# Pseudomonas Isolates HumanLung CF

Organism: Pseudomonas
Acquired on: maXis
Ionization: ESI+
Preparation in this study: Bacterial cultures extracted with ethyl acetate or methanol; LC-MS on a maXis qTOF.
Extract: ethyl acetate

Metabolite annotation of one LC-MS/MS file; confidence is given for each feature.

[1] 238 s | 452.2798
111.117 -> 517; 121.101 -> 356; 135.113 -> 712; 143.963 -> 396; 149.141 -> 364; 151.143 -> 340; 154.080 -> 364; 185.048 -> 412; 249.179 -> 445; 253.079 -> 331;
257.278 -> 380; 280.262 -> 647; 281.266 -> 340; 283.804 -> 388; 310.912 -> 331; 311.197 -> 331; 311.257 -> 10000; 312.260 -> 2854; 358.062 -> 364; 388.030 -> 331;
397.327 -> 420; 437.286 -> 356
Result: The ion is C21H43NO7P+. Class: Glycerophospholipids.

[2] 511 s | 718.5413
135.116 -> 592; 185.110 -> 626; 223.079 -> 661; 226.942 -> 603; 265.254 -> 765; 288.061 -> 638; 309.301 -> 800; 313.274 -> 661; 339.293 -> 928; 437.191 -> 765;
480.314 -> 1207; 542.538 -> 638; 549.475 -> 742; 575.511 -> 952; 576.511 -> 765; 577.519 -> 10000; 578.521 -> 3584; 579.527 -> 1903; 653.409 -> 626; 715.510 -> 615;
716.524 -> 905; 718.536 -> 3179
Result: The ion is C39H77NO8P+. Class: Glycerophospholipids.

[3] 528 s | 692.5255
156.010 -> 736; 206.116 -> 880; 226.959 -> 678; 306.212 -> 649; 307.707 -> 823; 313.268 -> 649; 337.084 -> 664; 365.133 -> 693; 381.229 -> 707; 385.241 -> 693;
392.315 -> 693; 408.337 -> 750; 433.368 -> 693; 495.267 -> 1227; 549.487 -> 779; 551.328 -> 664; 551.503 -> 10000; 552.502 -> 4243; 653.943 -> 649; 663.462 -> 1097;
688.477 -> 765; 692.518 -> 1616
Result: The ion is C37H75NO8P+. Class: Glycerophospholipids.

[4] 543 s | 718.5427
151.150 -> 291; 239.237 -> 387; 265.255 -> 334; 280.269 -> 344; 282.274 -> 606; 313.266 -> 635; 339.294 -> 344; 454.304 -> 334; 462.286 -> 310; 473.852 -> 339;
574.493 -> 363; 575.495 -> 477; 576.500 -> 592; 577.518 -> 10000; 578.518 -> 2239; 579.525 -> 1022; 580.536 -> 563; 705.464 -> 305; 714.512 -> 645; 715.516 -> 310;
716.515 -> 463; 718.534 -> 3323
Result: The ion is C39H77NO8P+. Class: Glycerophospholipids.

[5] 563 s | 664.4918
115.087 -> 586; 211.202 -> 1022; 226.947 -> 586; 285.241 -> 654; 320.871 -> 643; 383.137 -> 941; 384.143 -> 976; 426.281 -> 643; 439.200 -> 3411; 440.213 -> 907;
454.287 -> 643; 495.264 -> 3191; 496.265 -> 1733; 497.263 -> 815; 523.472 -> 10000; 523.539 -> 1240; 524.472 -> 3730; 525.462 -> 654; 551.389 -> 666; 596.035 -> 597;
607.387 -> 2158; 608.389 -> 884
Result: The ion is C35H71NO8P+. Class: Glycerophospholipids.

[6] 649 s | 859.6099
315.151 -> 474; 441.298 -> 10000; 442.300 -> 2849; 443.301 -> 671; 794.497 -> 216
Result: The ion is C52H84NaO8+. Class: Benzene and substituted derivatives.
